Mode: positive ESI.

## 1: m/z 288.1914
m/z 189.124 = 6.5 (C8H17N2O3+ (loss of C5H9NO)), 171.113 = 9.5 (C8H15N2O2+), 157.097 = 28.3 (C7H13N2O2+), 143.118 = 28.7 (C7H15N2O+), 132.102 = 19.1 (C6H14NO2+), 130.123 = 4.5 (C7H16NO+), 130.106 = 6.9, 129.102 = 100.0 (C6H13N2O+), 120.081 = 3.1, 118.086 = 4.0, 110.071 = 3.9, 86.096 = 44.7 (C5H12N+), 84.081 = 3.1, 72.081 = 57.5 (C4H10N+), 70.065 = 4.8 (C4H8N+).
Interpretation: Likely formula C13H25N3O4 ([M+H]+, ion C13H26N3O4+). Estimated probability 0.97. Retention 1.9 min.
Ranked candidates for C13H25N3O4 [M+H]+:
Gly-Val-Leu, CC(C)CC(NC(=O)C(NC(=O)CN)C(C)C)C(=O)O (0.32)
Gly-Val-Ile, CCC(C)C(NC(=O)C(NC(=O)CN)C(C)C)C(=O)O (0.07)
not listed (0.61)

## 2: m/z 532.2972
m/z 480.286 = 5.7, 479.266 = 11.9, 478.262 = 28.7 (C26H40NO5S+ (loss of 3 H2O)), 462.265 = 10.0, 461.255 = 13.5, 460.253 = 37.0 (C26H38NO4S+ (loss of H8O4)), 354.257 = 6.0, 353.247 = 21.0 (C24H33O2+), 337.257 = 5.8, 336.240 = 21.7, 335.237 = 78.2 (C24H31O+), 317.227 = 15.7 (C24H29+), 253.158 = 9.7 (C18H21O+), 227.146 = 5.8 (C13H23OS+), 215.143 = 6.8 (C15H19O+), 211.148 = 22.3 (C16H19+), 209.136 = 8.3 (C13H21S+), 208.064 = 59.0 (C7H14NO4S+), 199.151 = 6.0 (C12H23S+), 197.133 = 9.4 (C15H17+), 185.136 = 6.4 (C11H21S+), 180.105 = 6.0 (C7H18NO2S+), 159.117 = 8.8 (C12H15+), 157.102 = 7.6 (C12H13+), 147.115 = 9.1, 130.088 = 8.9, 129.102 = 8.5, 128.071 = 21.6 (C6H10NO2+), 126.022 = 100.0 (C2H8NO3S+), 120.082 = 12.2, 107.087 = 7.8, 95.087 = 6.8 (C7H11+), 86.097 = 26.6 (C5H12N+), 84.081 = 17.5 (C5H10N+), 72.081 = 9.2 (C4H10N+), 70.065 = 17.0 (C4H8N+).
Interpretation: Likely formula C26H45NO8S ([M+H]+, ion C26H46NO8S+). Likely class: Steroids and steroid derivatives. Estimated probability 0.92. Retention 3.0 min.
Ranked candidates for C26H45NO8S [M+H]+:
CC(CCC(=O)NCCS(=O)(=O)O)C1CCC2(O)C3C(O)CC4CC(O)CC(O)C4(C)C3CCC12C (0.04)
CC(CCC(=O)NCCS(=O)(=O)O)C1CCC2C3C(O)C(O)C4CC(O)CCC4(C)C3CC(O)C12C (in silico) (0.03)
CC(CCC(=O)NCCS(=O)(=O)O)C1C(O)CC2C3C(O)C(O)C4CC(O)CCC4(C)C3CCC21C (in silico) (0.03)
not listed (0.90)

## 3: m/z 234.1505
m/z 234.149 = 100.0 (C14H20NO2+ (precursor)), 218.114 = 1.7, 217.145 = 5.1 (C14H19NO+•), 217.107 = 12.9, 216.138 = 26.9 (C14H18NO+ (loss of H2O)), 206.157 = 1.0, 204.103 = 2.3 (C12H14NO2+ (loss of C2H6)), 201.115 = 3.3 (C13H15NO+•), 193.145 = 4.0 (C12H19NO+•), 192.138 = 27.3 (C12H18NO+ (loss of C2H2O)), 192.102 = 3.2 (C11H14NO2+ (loss of C3H6)), 191.132 = 1.9, 190.123 = 3.8 (C12H16NO+ (loss of C2H4O)), 188.107 = 4.8 (C12H14NO+ (loss of C2H6O)), 179.109 = 1.5, 178.125 = 1.6, 177.111 = 3.4, 176.107 = 20.4 (C11H14NO+ (loss of C3H6O)), 173.081 = 7.3, 164.107 = 2.8 (C10H14NO+ (loss of C4H6O)), 164.073 = 1.2, 163.099 = 2.4, 162.092 = 2.1 (C10H12NO+ (loss of C4H8O)), 155.070 = 5.4, 150.092 = 4.0 (C9H12NO+ (loss of C5H8O)), 149.081 = 2.0, 148.076 = 20.3 (C9H10NO+ (loss of C5H10O)), 147.068 = 2.8 (C9H9NO+•), 137.085 = 2.8, 120.082 = 1.6, 111.044 = 2.6 (C6H7O2+), 105.071 = 0.9, 86.097 = 2.7 (C5H12N+), 84.082 = 1.6 (C5H10N+), 70.066 = 1.4 (C4H8N+), 59.050 = 7.5 (C3H7O+).
Interpretation: Composition C14H20NO2+; not identified further. Estimated probability 0.97. Retention 2.4 min.

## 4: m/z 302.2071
m/z 256.191 = 3.4, 189.123 = 4.0 (C8H17N2O3+), 171.113 = 25.3 (C8H15N2O2+), 144.122 = 9.1, 143.118 = 100.0 (C7H15N2O+), 132.102 = 18.4 (C6H14NO2+), 129.102 = 4.0, 120.081 = 9.4 (C8H10N+), 87.100 = 5.7, 86.096 = 94.8 (C5H12N+), 84.081 = 3.0, 72.081 = 3.7, 70.065 = 6.3 (C4H8N+).
Interpretation: Likely formula C14H27N3O4 ([M+H]+, ion C14H28N3O4+). Estimated probability 0.98. Retention 2.3 min.
Ranked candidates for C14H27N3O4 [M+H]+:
Gly-Ile-Ile, CCC(C)C(NC(=O)C(NC(=O)CN)C(C)CC)C(=O)O (0.17)
Gly-Leu-Ile, CCC(C)C(NC(=O)C(CC(C)C)NC(=O)CN)C(=O)O (0.05)
Gly-Ile-Leu, CCC(C)C(NC(=O)CN)C(=O)NC(CC(C)C)C(=O)O (0.04)
not listed (0.74)

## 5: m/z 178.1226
m/z 178.123 = 100.0 (C11H16NO+ (precursor)), 176.036 = 2.3, 174.987 = 3.1, 172.955 = 5.1, 167.029 = 7.3, 161.097 = 1.9, 151.077 = 5.1, 147.046 = 3.5, 136.077 = 1.6, 133.103 = 1.9, 120.082 = 4.3, 120.054 = 4.6, 119.086 = 5.7 (C9H11+ (loss of C2H5NO)), 119.049 = 51.0 (C8H7O+ (loss of C3H9N)), 110.072 = 1.8, 105.071 = 4.8 (C8H9+ (loss of C3H7NO)), 94.066 = 7.8 (C6H8N+ (loss of C5H8O)), 91.055 = 14.5 (C7H7+ (loss of C4H9NO)), 88.022 = 8.9, 86.097 = 1.8, 84.081 = 2.8 (C5H10N+ (loss of C6H6O)), 70.066 = 1.7, 67.055 = 1.9, 58.066 = 18.3 (C3H8N+), 56.966 = 3.2.
Interpretation: Likely formula C11H15NO ([M+H]+, ion C11H16NO+). Estimated probability 0.97. Retention 2.0 min.

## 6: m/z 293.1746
m/z 275.200 = 28.9, 275.166 = 24.6 (C17H23O3+ (loss of H2O)), 248.176 = 21.9 (C16H24O2+•), 247.169 = 80.0 (C16H23O2+ (loss of CH2O2)), 230.162 = 25.6, 229.159 = 100.0 (C16H21O+ (loss of CH2O2 + H2O)), 211.151 = 18.8, 201.165 = 22.0 (C15H21+ (loss of C2H4O4)), 200.201 = 37.6, 173.099 = 19.1, 171.119 = 22.3, 168.103 = 25.4, 167.092 = 19.5, 163.114 = 18.3, 159.117 = 28.2 (C12H15+), 151.112 = 83.0 (C10H15O+), 149.098 = 18.0, 145.102 = 27.1 (C11H13+), 133.103 = 25.1, 131.087 = 17.9, 121.101 = 26.9 (C9H13+), 119.086 = 30.1 (C9H11+), 109.101 = 23.7 (C8H13+), 107.086 = 27.5 (C8H11+), 107.049 = 29.2 (C7H7O+), 105.070 = 21.7 (C8H9+), 99.080 = 20.5 (C6H11O+), 95.086 = 54.3 (C7H11+), 95.049 = 30.0 (C6H7O+), 93.070 = 27.2 (C7H9+), 91.055 = 79.6 (C7H7+), 81.070 = 36.6 (C6H9+), 79.055 = 18.9 (C6H7+), 71.086 = 32.0 (C5H11+), 67.055 = 29.2 (C5H7+), 58.066 = 27.7.
Interpretation: Composition C17H25O4+; not identified further. Estimated probability 0.99. Retention 3.4 min.

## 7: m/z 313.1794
m/z 313.179 = 11.1 (C20H25O3+ (precursor)), 269.189 = 6.9 (C19H25O+ (loss of CO2)), 268.177 = 24.5, 267.174 = 100.0 (C19H23O+ (loss of CH2O2)), 251.179 = 4.5 (C19H23+ (loss of CH2O3)), 249.164 = 9.2 (C19H21+ (loss of CH2O2 + H2O)), 225.128 = 5.3 (C16H17O+ (loss of C4H8O2)), 212.115 = 6.3, 211.112 = 37.1 (C15H15O+), 209.133 = 11.1 (C16H17+), 199.112 = 3.4, 197.096 = 4.9 (C14H13O+), 187.112 = 7.7 (C13H15O+), 173.096 = 10.2 (C12H13O+), 169.101 = 3.2, 147.081 = 4.0 (C10H11O+), 145.101 = 3.8, 107.086 = 3.4, 95.086 = 6.3 (C7H11+), 81.070 = 4.5 (C6H9+).
Interpretation: Composition C20H25O3+; not identified further. Estimated probability 1.00. Retention 3.3 min.

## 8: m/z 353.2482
m/z 353.247 = 100.0 (C24H33O2+ (precursor)), 336.240 = 7.9, 335.237 = 22.6 (C24H31O+ (loss of H2O)), 317.227 = 8.7 (C24H29+ (loss of 2 H2O)), 312.196 = 5.4, 271.169 = 12.0 (C18H23O2+ (loss of C6H10)), 253.158 = 9.4 (C18H21O+), 245.153 = 6.3 (C16H21O2+), 239.180 = 5.6 (C18H23+), 235.148 = 9.5 (C18H19+), 227.143 = 5.6 (C16H19O+), 225.164 = 9.6 (C17H21+), 211.148 = 19.5 (C16H19+), 209.133 = 6.5 (C16H17+), 199.149 = 7.5 (C15H19+), 197.133 = 9.2 (C15H17+), 185.133 = 6.6 (C14H17+), 183.117 = 6.9 (C14H15+), 171.117 = 7.5 (C13H15+), 169.101 = 7.0 (C13H13+), 159.117 = 14.9 (C12H15+), 157.101 = 20.7 (C12H13+), 147.117 = 7.2 (C11H15+), 145.103 = 11.5, 143.086 = 8.6 (C11H11+), 133.101 = 7.8 (C10H13+), 131.086 = 8.0 (C10H11+), 126.024 = 6.3, 121.103 = 7.8, 119.086 = 6.3 (C9H11+), 109.102 = 6.5, 107.087 = 8.5 (C8H11+), 105.070 = 10.2 (C8H9+), 95.087 = 12.5 (C7H11+), 93.071 = 8.1 (C7H9+), 81.070 = 12.2 (C6H9+).
Interpretation: Composition C24H33O2+; not identified further. Estimated probability 0.99. Retention 3.4 min.

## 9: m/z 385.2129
m/z 385.213 = 30.5 (C22H29N2O4+ (precursor)), 358.202 = 4.4 (C21H28NO4+ (loss of HCN)), 316.190 = 13.9 (C19H26NO3+ (loss of C3H3NO)), 251.179 = 3.2, 238.163 = 12.5, 237.160 = 73.4 (C13H21N2O2+), 221.137 = 17.2, 220.133 = 100.0 (C13H18NO2+), 219.150 = 4.3 (C13H19N2O+), 180.102 = 23.5 (C10H14NO2+), 149.060 = 19.2 (C9H9O2+), 121.065 = 6.4 (C8H9O+), 107.049 = 18.4 (C7H7O+), 86.097 = 3.2, 72.081 = 42.1 (C4H10N+).
Interpretation: Composition C22H29N2O4+; not identified further. Estimated probability 0.98. Retention 2.9 min.

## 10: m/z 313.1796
m/z 313.180 = 41.9 (C20H25O3+ (precursor)), 297.185 = 71.4, 285.184 = 14.2 (C19H25O2+ (loss of CO)), 279.178 = 12.9, 269.190 = 38.8 (C19H25O+ (loss of CO2)), 268.177 = 13.7, 267.174 = 33.2 (C19H23O+ (loss of CH2O2)), 251.179 = 53.0 (C19H23+ (loss of CH2O3)), 249.164 = 20.1 (C19H21+ (loss of CH2O2 + H2O)), 239.180 = 21.9 (C18H23+ (loss of C2H2O3)), 237.167 = 14.2, 233.121 = 14.7, 215.180 = 100.0 (C16H23+ (loss of C4H2O3)), 211.148 = 17.0 (C16H19+), 209.133 = 31.8 (C16H17+), 197.133 = 18.7 (C15H17+), 195.120 = 14.5, 187.115 = 11.7, 183.120 = 21.8, 173.096 = 11.6 (C12H13O+), 171.119 = 14.1, 159.117 = 38.7 (C12H15+), 157.101 = 19.4 (C12H13+), 155.086 = 13.2 (C12H11+), 147.119 = 17.9, 147.081 = 12.1 (C10H11O+), 145.101 = 18.3 (C11H13+), 145.065 = 12.9 (C10H9O+), 133.101 = 38.9 (C10H13+), 131.086 = 14.2 (C10H11+), 121.101 = 17.3 (C9H13+), 119.086 = 16.5 (C9H11+), 107.086 = 22.1 (C8H11+), 105.071 = 17.4 (C8H9+), 95.087 = 19.4 (C7H11+), 81.070 = 23.5 (C6H9+).
Interpretation: Composition C20H25O3+; not identified further. Estimated probability 1.00. Retention 3.0 min.

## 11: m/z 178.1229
m/z 178.123 = 100.0 (C11H16NO+ (precursor)), 172.954 = 3.6, 161.099 = 1.7, 159.082 = 3.6, 155.977 = 4.1, 151.077 = 1.7, 147.044 = 7.7, 133.103 = 4.4, 131.087 = 4.3, 121.066 = 2.1, 120.054 = 5.4, 119.087 = 4.0, 119.049 = 53.4 (C8H7O+ (loss of C3H9N)), 105.071 = 3.8 (C8H9+ (loss of C3H7NO)), 94.066 = 3.8 (C6H8N+ (loss of C5H8O)), 91.054 = 15.5 (C7H7+ (loss of C4H9NO)), 88.022 = 9.6, 58.066 = 20.7 (C3H8N+), 56.965 = 1.6.
Interpretation: Likely formula C11H15NO ([M+H]+, ion C11H16NO+). Estimated probability 0.97. Retention 2.3 min.

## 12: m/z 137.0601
m/z 137.060 = 100.0 (C8H9O2+ (precursor)), 128.951 = 2.6, 123.041 = 1.2, 122.036 = 19.2 (C7H6O2+•), 121.066 = 1.7, 121.041 = 1.1, 120.046 = 1.4, 116.973 = 1.0, 115.971 = 1.1, 114.971 = 1.9, 111.056 = 0.9, 110.072 = 1.0, 110.061 = 1.8, 109.066 = 1.4 (C7H9O+ (loss of CO)), 96.045 = 0.9, 95.086 = 1.2, 95.061 = 1.3, 95.050 = 1.8 (C6H7O+ (loss of C2H2O)), 94.066 = 1.6, 94.041 = 4.2 (C6H6O+•), 93.071 = 1.2 (C7H9+ (loss of CO2)), 91.054 = 3.0 (C7H7+ (loss of CH2O2)), 82.066 = 1.2, 81.070 = 2.1 (C6H9+ (loss of C2O2)), 79.055 = 1.8 (C6H7+ (loss of C2H2O2)), 69.034 = 1.1 (C4H5O+ (loss of C4H4O)), 67.055 = 2.3 (C5H7+ (loss of C3H2O2)), 56.966 = 1.8, 55.935 = 1.2, 55.019 = 1.1 (C3H3O+ (loss of C5H6O)).
Interpretation: Composition C8H9O2+; not identified further. Estimated probability 0.98. Retention 2.3 min.

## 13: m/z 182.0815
m/z 165.074 = 12.0, 164.071 = 100.0 (C9H10NO2+ (loss of H2O)), 159.969 = 3.3, 137.080 = 8.2, 136.076 = 84.6 (C8H10NO+ (loss of CH2O2)), 131.975 = 7.8, 113.964 = 17.3.
Interpretation: Likely formula C9H11NO3 ([M+H]+, ion C9H12NO3+). Estimated probability 0.90. Retention 2.7 min.

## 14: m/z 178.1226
m/z 178.123 = 100.0 (C11H16NO+ (precursor)), 172.954 = 2.9, 155.977 = 1.8, 152.072 = 1.5, 147.046 = 5.0, 133.103 = 3.1, 120.082 = 3.3, 120.054 = 4.9, 119.086 = 1.9, 119.049 = 48.5 (C8H7O+ (loss of C3H9N)), 105.070 = 2.5 (C8H9+ (loss of C3H7NO)), 94.066 = 1.9 (C6H8N+ (loss of C5H8O)), 91.054 = 10.7 (C7H7+ (loss of C4H9NO)), 88.022 = 7.3, 58.066 = 18.1 (C3H8N+), 56.966 = 1.7.
Interpretation: Composition C11H16NO+; not identified further. Estimated probability 1.00. Retention 2.5 min.
Ranked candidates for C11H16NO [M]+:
(3-formylphenyl)methyl-trimethylazanium, C[N+](C)(C)Cc1cccc(C=O)c1 (0.27)
(2-formylphenyl)methyl-trimethylazanium, C[N+](C)(C)Cc1ccccc1C=O (0.27)
trimethyl(phenacyl)azanium, C[N+](C)(C)CC(=O)c1ccccc1 (0.16)
(4-formylphenyl)methyl-trimethylazanium, C[N+](C)(C)Cc1ccc(C=O)cc1 (0.04)
not listed (0.26)

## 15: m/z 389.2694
m/z 389.266 = 8.7 (C24H37O4+ (precursor)), 372.262 = 5.3, 371.259 = 18.6 (C24H35O3+ (loss of H2O)), 354.257 = 5.6, 353.248 = 22.3 (C24H33O2+ (loss of 2 H2O)), 335.243 = 5.5, 197.133 = 3.8, 191.146 = 5.7, 175.115 = 3.4, 173.136 = 3.9, 171.119 = 3.8, 167.107 = 9.7 (C10H15O2+), 167.034 = 13.2 (C8H7O4+), 161.133 = 3.8, 159.119 = 7.1, 157.101 = 6.4 (C12H13+), 149.096 = 5.0 (C10H13O+), 149.024 = 100.0 (C8H5O3+), 147.117 = 6.9 (C11H15+), 145.101 = 6.2 (C11H13+), 143.087 = 3.2, 135.119 = 3.7, 135.083 = 3.3, 133.103 = 4.8, 131.086 = 4.0 (C10H11+), 126.022 = 4.8, 121.103 = 6.1, 119.086 = 5.7 (C9H11+), 109.101 = 6.0 (C8H13+), 107.086 = 7.4 (C8H11+), 105.071 = 4.6 (C8H9+), 95.086 = 7.1 (C7H11+), 93.071 = 5.7 (C7H9+), 81.070 = 6.9 (C6H9+), 71.086 = 15.8 (C5H11+), 57.070 = 10.6 (C4H9+).
Interpretation: Composition C24H37O4+; not identified further. Estimated probability 1.00. Retention 3.3 min.

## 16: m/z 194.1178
m/z 194.118 = 100.0 (C11H16NO2+ (precursor)), 177.094 = 4.3, 177.057 = 6.0, 172.110 = 17.1, 167.072 = 1.8, 164.101 = 5.4, 163.077 = 3.3 (C10H11O2+ (loss of CH5N)), 153.092 = 2.0, 152.072 = 2.0, 149.096 = 24.4 (C10H13O+ (loss of CH3NO)), 149.062 = 4.1, 145.031 = 3.6, 136.069 = 4.4, 136.050 = 7.3, 135.119 = 4.5, 135.082 = 6.9, 135.044 = 52.3 (C8H7O2+ (loss of C3H9N)), 133.103 = 5.5, 131.086 = 6.6 (C10H11+ (loss of CH5NO2)), 127.063 = 5.4, 121.101 = 6.8 (C9H13+ (loss of C2H3NO2)), 120.082 = 2.0, 119.087 = 1.9, 108.081 = 7.0 (C7H10N+ (loss of C4H6O2)), 107.087 = 7.9 (C8H11+ (loss of C3H5NO2)), 107.050 = 6.9 (C7H7O+ (loss of C4H9NO)), 105.071 = 4.7 (C8H9+ (loss of C3H7NO2)), 97.066 = 3.4 (C6H9O+ (loss of C5H7NO)), 95.086 = 4.6 (C7H11+ (loss of C4H5NO2)), 93.070 = 10.9 (C7H9+), 91.055 = 6.1 (C7H7+), 81.071 = 8.3 (C6H9+), 79.055 = 4.2 (C6H7+), 70.065 = 23.6 (C4H8N+), 58.066 = 16.9 (C3H8N+), 56.966 = 5.0.
Interpretation: Likely formula C11H15NO2 ([M+H]+, ion C11H16NO2+). Estimated probability 0.85. Retention 2.5 min.
Ranked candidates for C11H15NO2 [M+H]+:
3,4-Methylenedioxy-N-methylamphetamine (MDMA), CNC(C)Cc1ccc2c(c1)OCO2 (0.15)
not listed (0.85)

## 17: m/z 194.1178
m/z 194.118 = 100.0 (C11H16NO2+ (precursor)), 172.955 = 4.1, 170.975 = 1.8, 161.130 = 1.8, 150.055 = 6.9 (C8H8NO2+ (loss of C3H8)), 149.061 = 2.9, 136.050 = 4.9, 135.044 = 59.1 (C8H7O2+ (loss of C3H9N)), 120.082 = 4.7, 110.072 = 4.6, 107.050 = 4.9 (C7H7O+ (loss of C4H9NO)), 93.071 = 3.6 (C7H9+), 91.054 = 6.5 (C7H7+), 86.096 = 12.1 (C5H12N+), 85.041 = 4.2, 84.081 = 8.9 (C5H10N+), 76.040 = 3.2 (C2H6NO2+), 72.081 = 5.8 (C4H10N+), 70.065 = 8.6 (C4H8N+), 69.071 = 2.8 (C5H9+), 59.050 = 3.2 (C3H7O+), 58.066 = 17.5 (C3H8N+), 56.966 = 3.6.
Interpretation: Composition C11H16NO2+; not identified further. Estimated probability 1.00. Retention 1.9 min.
Ranked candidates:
isoproterenol, CC(C)NCC(O)c1ccc(O)c(O)c1 as [M+H-H2O]+ (0.20)
2-phenyl-2-(propylamino)acetic acid, CCCNC(C(=O)O)c1ccccc1 as [M+H]+ (0.04)
(4-carboxyphenyl)methyl-trimethylazanium, C[N+](C)(C)Cc1ccc(C(=O)O)cc1 as [M]+ (0.03)
not listed (0.73)

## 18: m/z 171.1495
m/z 171.149 = 100.0 (C9H19N2O+ (precursor)), 154.123 = 65.2 (C9H16NO+ (loss of NH3)), 150.014 = 30.7, 148.977 = 26.0, 143.119 = 14.4 (C7H15N2O+ (loss of C2H4)), 137.096 = 8.4, 130.967 = 13.5, 126.093 = 6.1, 125.963 = 6.6, 122.021 = 13.7, 119.087 = 8.3, 112.077 = 3.9 (C6H10NO+ (loss of C3H9N)), 111.082 = 5.4 (C7H11O+ (loss of C2H8N2)), 109.101 = 51.5 (C8H13+ (loss of CH6N2O)), 107.951 = 2.8, 107.086 = 3.2, 95.087 = 8.2 (C7H11+ (loss of C2H8N2O)), 93.071 = 7.9 (C7H9+ (loss of C2H10N2O)), 91.055 = 6.3 (C7H7+ (loss of C2H12N2O)), 89.071 = 92.4 (C3H9N2O+ (loss of C6H10)), 86.097 = 49.6 (C5H12N+ (loss of C4H7NO)), 84.082 = 5.0 (C5H10N+ (loss of C4H9NO)), 83.086 = 19.6 (C6H11+ (loss of C3H8N2O)), 81.071 = 2.8, 75.056 = 6.5 (C2H7N2O+ (loss of C7H12)), 72.045 = 58.4 (C3H6NO+ (loss of C6H13N)), 70.066 = 4.0 (C4H8N+), 69.070 = 14.3 (C5H9+), 67.055 = 19.9 (C5H7+), 60.045 = 4.5 (C2H6NO+), 56.050 = 20.2 (C3H6N+), 55.055 = 8.0 (C4H7+).
Interpretation: Likely formula C9H18N2O ([M+H]+, ion C9H19N2O+). Estimated probability 0.91. Retention 2.3 min.

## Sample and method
Species: Mus musculus
MS platform: Q-Exactive
Preparation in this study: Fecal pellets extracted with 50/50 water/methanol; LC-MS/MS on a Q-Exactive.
Latitude and longitude as deposited: 32.84 N, 117.26 W
Extract: 50/50 water/methanol
Medium: high-fat diet
Setting: On counter
Material: feces
Dose: 8 weeks
Treatment: room air control
Cage: 4
Genotype: LDLR knockout
Time: collection 16
Data set: Mouse Fecal Metabolites
Keywords: Mouse, Fecal, Feces
